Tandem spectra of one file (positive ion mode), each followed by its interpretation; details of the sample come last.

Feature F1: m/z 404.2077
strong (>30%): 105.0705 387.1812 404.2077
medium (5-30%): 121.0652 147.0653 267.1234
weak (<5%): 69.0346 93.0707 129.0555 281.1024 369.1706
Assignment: Ion C22H30NO6+, likely [M+NH4]+ of C22H26O6; structure open. Confidence 0.99. Eluted at 25 s.
Ranked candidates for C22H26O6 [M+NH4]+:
  Cc1ccc(C2OC3COC(c4ccc(C)cc4)OC3C(C(O)CO)O2)cc1 47%
  Cc1cccc(C2OC3COC(c4cccc(C)c4)OC3C(C(O)CO)O2)c1 6%
  Cc1ccccc1C1OC2COC(c3ccccc3C)OC2C(C(O)CO)O1 5%
  Cc1ccc(C2OCC(C3OC(c4ccc(C)cc4)OC3C(O)CO)O2)cc1 4%
  other 38%
Assigned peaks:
  404.2077 C22H30NO6+ precursor
  387.1812 C22H27O6+ (loss of NH3)
  267.1234 C14H19O5+ (loss of C8H11NO)
  147.0653 C6H11O4+
  121.0652 C8H9O+
  105.0705 C8H9+

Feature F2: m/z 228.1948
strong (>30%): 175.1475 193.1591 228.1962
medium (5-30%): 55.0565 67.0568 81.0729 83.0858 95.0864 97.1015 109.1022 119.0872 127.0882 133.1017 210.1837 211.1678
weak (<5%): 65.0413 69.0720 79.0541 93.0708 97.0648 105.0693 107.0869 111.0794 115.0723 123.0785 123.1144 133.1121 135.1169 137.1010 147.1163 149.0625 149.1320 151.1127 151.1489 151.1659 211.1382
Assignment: Composition C13H26NO2+; not identified further. Class: Fatty Acyls. Confidence 1.00. Eluted at 181 s.
Assigned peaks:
  228.1962 C13H26NO2+ precursor
  193.1591 C13H21O+ (loss of H2O + NH3)
  175.1475 C13H19+ (loss of 2 H2O + NH3)
  151.1489 C11H19+ (loss of C2H7NO2)
  151.1127 C10H15O+ (loss of C3H11NO)
  149.1320 C11H17+ (loss of C2H9NO2)
  147.1163 C11H15+ (loss of C2H11NO2)
  135.1169 C10H15+ (loss of C3H11NO2)
  133.1017 C10H13+ (loss of C3H13NO2)
  109.1022 C8H13+ (loss of C5H13NO2)
  105.0693 C8H9+ (loss of C5H17NO2)
  97.1015 C7H13+ (loss of C6H13NO2)
  97.0648 C6H9O+ (loss of C7H17NO)
  95.0864 C7H11+ (loss of C6H15NO2)
  93.0708 C7H9+ (loss of C6H17NO2)
  83.0858 C6H11+ (loss of C7H15NO2)
  79.0541 C6H7+ (loss of C7H19NO2)

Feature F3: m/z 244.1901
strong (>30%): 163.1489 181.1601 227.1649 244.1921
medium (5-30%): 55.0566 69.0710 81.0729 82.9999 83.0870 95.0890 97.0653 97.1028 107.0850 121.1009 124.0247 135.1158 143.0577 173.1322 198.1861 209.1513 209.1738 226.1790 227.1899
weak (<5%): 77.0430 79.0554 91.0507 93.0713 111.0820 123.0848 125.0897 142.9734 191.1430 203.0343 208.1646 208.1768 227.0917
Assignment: Composition C13H26NO3+; not identified further. Confidence 1.00. Eluted at 196 s.
Assigned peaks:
  244.1921 C13H26NO3+ precursor
  227.1649 C13H23O3+ (loss of NH3)
  226.1790 C13H24NO2+ (loss of H2O)
  198.1861 C12H24NO+ (loss of CH2O2)
  191.1430 C13H19O+ (loss of 2 H2O + NH3)
  181.1601 C12H21O+ (loss of CH5NO2)
  173.1322 C13H17+ (loss of H9NO3)
  163.1489 C12H19+ (loss of CH7NO3)
  121.1009 C9H13+ (loss of C4H13NO3)
  107.0850 C8H11+ (loss of C5H15NO3)
  97.0653 C6H9O+ (loss of C7H17NO2)
  79.0554 C6H7+ (loss of C7H19NO3)
  69.0710 C5H9+ (loss of C8H17NO3)

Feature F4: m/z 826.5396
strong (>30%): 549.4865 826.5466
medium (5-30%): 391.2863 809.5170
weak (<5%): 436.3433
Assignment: [M+NH4]+ of PI 32:1, C41H77O13P (rule-based lipid annotation). Sum composition; the individual chains are not resolved. Eluted at 295 s.
Assigned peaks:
  826.5466 C41H81NO13P+ precursor
  809.5170 C41H78O13P+ (loss of NH3)
  549.4865 C35H65O4+
  391.2863 C24H39O4+

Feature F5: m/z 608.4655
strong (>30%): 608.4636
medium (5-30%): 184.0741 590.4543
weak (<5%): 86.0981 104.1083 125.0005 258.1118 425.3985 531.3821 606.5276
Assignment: [M+H]+ of LPC 24:0, C32H66NO7P (rule-based lipid annotation). Branching and the place of the chain on the backbone are not determined. Eluted at 319 s.
Assigned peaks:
  608.4636 C32H67NO7P+ precursor
  590.4543 C32H65NO6P+ (loss of H2O)
  425.3985 C27H53O3+ (loss of C5H14NO4P)
  184.0741 C5H15NO4P+
  125.0005 C2H6O4P+
  104.1083 C5H14NO+

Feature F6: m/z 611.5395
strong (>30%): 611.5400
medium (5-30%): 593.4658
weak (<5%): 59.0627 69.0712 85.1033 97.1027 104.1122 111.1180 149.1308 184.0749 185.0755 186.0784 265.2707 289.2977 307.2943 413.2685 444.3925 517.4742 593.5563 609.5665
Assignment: No confident match or formula. Eluted at 335 s.

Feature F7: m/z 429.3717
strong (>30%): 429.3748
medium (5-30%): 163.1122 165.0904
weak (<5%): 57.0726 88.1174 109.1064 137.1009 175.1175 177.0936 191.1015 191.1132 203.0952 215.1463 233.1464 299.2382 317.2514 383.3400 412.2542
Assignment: Composition C29H49O2+; not identified further. Confidence 0.98. Eluted at 342 s.
Assigned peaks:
  429.3748 C29H49O2+ precursor
  299.2382 C21H31O+ (loss of C8H18O)
  165.0904 C10H13O2+
  163.1122 C11H15O+

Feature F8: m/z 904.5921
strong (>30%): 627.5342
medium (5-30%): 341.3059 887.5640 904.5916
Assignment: Ion C47H87NO13P+, likely [M+NH4]+ of C47H83O13P; structure open. Class: Glycerophospholipids. Confidence 0.99. Eluted at 346 s.
Assigned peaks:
  904.5916 C47H87NO13P+ precursor
  887.5640 C47H84O13P+ (loss of NH3)
  627.5342 C41H71O4+
  341.3059 C21H41O3+

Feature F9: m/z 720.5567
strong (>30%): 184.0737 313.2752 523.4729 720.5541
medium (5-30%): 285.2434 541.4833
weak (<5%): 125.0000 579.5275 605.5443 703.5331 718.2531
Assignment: MGDG 14:0_16:0, C39H74O10, [M+NH4]+; monogalactosyldiacylglycerol by its class-specific fragments. Branching and the place of the chain on the backbone are not determined. Eluted at 386 s.
Assigned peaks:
  541.4833 C33H65O5+ (loss of C6H13NO5)
  523.4729 C33H63O4+ (loss of C6H15NO6)
  313.2752 C19H37O3+
  285.2434 C17H33O3+

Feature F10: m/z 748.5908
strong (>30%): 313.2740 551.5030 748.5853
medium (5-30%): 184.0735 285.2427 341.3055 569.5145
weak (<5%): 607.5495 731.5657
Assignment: MGDG 16:0_16:0, C41H78O10, [M+NH4]+; monogalactosyldiacylglycerol by its class-specific fragments. Eluted at 422 s.
Assigned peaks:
  569.5145 C35H69O5+ (loss of C6H13NO5)
  551.5030 C35H67O4+ (loss of C6H15NO6)
  341.3055 C21H41O3+
  313.2740 C19H37O3+
  285.2427 C17H33O3+

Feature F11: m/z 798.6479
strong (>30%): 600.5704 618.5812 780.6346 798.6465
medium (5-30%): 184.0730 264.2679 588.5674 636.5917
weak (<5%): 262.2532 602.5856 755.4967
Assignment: Ion C46H88NO9+, likely [M+H]+ of C46H87NO9; structure open. Class: Sphingolipids. Confidence 0.99. Eluted at 428 s.
Assigned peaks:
  798.6465 C46H88NO9+ precursor
  780.6346 C46H86NO8+ (loss of H2O)
  636.5917 C40H78NO4+ (loss of C6H10O5)
  618.5812 C40H76NO3+ (loss of C6H12O6)
  602.5856 C40H76NO2+ (loss of C6H12O7)
  600.5704 C40H74NO2+ (loss of C6H14O7)
  264.2679 C18H34N+

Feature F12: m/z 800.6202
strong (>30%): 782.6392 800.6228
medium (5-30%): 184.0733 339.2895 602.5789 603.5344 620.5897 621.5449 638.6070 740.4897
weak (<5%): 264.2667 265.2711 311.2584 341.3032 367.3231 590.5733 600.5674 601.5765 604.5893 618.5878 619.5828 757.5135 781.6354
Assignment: Head-group and chain ions give monogalactosyldiacylglycerol: MGDG 18:1_18:1, C45H82O10, [M+NH4]+. Chain lengths come from the fragments; sn-positions and double-bond positions are open. Eluted at 428 s.
Assigned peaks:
  800.6228 C45H86NO10+ precursor
  638.6070 C40H80NO4+ (loss of C5H6O6)
  621.5449 C39H73O5+ (loss of C6H13NO5)
  620.5897 C44H76O+•
  619.5828 C44H75O+ (loss of CH11NO9)
  603.5344 C39H71O4+ (loss of C6H15NO6)
  602.5789 C44H74+•
  601.5765 C37H77O5+ (loss of C8H9NO5)
  339.2895 C21H39O3+

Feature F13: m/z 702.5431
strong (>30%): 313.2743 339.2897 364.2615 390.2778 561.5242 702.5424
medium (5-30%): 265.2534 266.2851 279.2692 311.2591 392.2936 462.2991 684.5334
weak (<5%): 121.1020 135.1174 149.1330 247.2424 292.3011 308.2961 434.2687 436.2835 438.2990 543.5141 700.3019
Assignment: Composition C39H77NO7P+; not identified further. Class: Glycerophospholipids. Confidence 1.00. Eluted at 431 s.
Assigned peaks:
  702.5424 C39H77NO7P+ precursor
  684.5334 C39H75NO6P+ (loss of H2O)
  561.5242 C37H69O3+ (loss of C2H8NO4P)
  462.2991 C23H45NO6P+
  438.2990 C21H45NO6P+
  392.2936 C20H43NO4P+
  390.2778 C20H41NO4P+
  364.2615 C18H39NO4P+
  339.2897 C21H39O3+
  313.2743 C19H37O3+
  311.2591 C19H35O3+
  279.2692 C19H35O+
  266.2851 C18H36N+
  265.2534 C18H33O+

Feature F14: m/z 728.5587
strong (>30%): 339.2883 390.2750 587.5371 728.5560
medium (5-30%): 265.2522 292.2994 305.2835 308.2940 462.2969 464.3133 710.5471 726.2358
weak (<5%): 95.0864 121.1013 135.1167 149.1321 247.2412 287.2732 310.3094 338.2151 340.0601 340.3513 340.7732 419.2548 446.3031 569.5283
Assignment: Ion C41H79NO7P+, likely [M+H]+ of C41H78NO7P; structure open. Class: Glycerophospholipids. Confidence 0.95. Eluted at 437 s.
Assigned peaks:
  728.5560 C41H79NO7P+ precursor
  710.5471 C41H77NO6P+ (loss of H2O)
  587.5371 C39H71O3+ (loss of C2H8NO4P)
  569.5283 C39H69O2+ (loss of C2H10NO5P)
  464.3133 C23H47NO6P+
  462.2969 C23H45NO6P+
  446.3031 C23H45NO5P+
  390.2750 C20H41NO4P+
  339.2883 C21H39O3+
  308.2940 C20H38NO+
  305.2835 C21H37O+
  292.2994 C20H38N+
  265.2522 C18H33O+
  247.2412 C18H31+
  135.1167 C10H15+

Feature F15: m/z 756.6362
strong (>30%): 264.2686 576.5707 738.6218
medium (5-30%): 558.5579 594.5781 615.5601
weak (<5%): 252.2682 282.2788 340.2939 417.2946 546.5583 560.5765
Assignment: [M+H]+ of HexCer 18:1;O2/20:0, C44H85NO8 (rule-based lipid annotation). Double-bond positions are not determined. Eluted at 442 s.
Assigned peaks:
  738.6218 C44H84NO7+ (loss of H2O)
  615.5601 C37H75O6+ (loss of C7H11NO2)
  576.5707 C38H74NO2+ (loss of C6H12O6)
  264.2686 C18H34N+

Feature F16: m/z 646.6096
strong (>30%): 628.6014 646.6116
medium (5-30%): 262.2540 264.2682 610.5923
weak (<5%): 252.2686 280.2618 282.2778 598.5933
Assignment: Composition C42H80NO3+; not identified further. Class: Sphingolipids. Confidence 0.99. Eluted at 449 s.
Assigned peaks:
  646.6116 C42H80NO3+ precursor
  628.6014 C42H78NO2+ (loss of H2O)
  610.5923 C42H76NO+ (loss of 2 H2O)
  264.2682 C18H34N+
  262.2540 C18H32N+

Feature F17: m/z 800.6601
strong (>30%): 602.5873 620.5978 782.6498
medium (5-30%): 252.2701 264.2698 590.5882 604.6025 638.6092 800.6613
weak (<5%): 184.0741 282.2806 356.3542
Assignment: Ion C46H90NO9+, likely [M+H]+ of C46H89NO9; structure open. Class: Fatty Acyls. Confidence 1.00. Eluted at 460 s.
Assigned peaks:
  800.6613 C46H90NO9+ precursor
  782.6498 C46H88NO8+ (loss of H2O)
  638.6092 C40H80NO4+ (loss of C6H10O5)
  620.5978 C40H78NO3+ (loss of C6H12O6)
  604.6025 C40H78NO2+ (loss of C6H12O7)
  602.5873 C40H76NO2+ (loss of C6H14O7)
  590.5882 C39H76NO2+
  356.3542 C22H46NO2+
  282.2806 C18H36NO+
  264.2698 C18H34N+
  252.2701 C17H34N+

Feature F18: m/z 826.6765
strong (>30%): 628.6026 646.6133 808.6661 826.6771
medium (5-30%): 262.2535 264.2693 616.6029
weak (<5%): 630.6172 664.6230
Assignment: Ion C48H92NO9+, likely [M+H]+ of C48H91NO9; structure open. Confidence 0.99. Eluted at 466 s.
Assigned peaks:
  826.6771 C48H92NO9+ precursor
  808.6661 C48H90NO8+ (loss of H2O)
  664.6230 C42H82NO4+ (loss of C6H10O5)
  646.6133 C42H80NO3+ (loss of C6H12O6)
  630.6172 C42H80NO2+ (loss of C6H12O7)
  628.6026 C42H78NO2+ (loss of C6H14O7)
  616.6029 C41H78NO2+
  264.2693 C18H34N+
  262.2535 C18H32N+

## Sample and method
Source: Mus musculus
Study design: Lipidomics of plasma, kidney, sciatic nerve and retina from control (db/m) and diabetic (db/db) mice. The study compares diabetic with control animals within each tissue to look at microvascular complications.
Sample: health: diabetic; genotype: db/db; material: sciatic nerve; enos background: +/+
Project: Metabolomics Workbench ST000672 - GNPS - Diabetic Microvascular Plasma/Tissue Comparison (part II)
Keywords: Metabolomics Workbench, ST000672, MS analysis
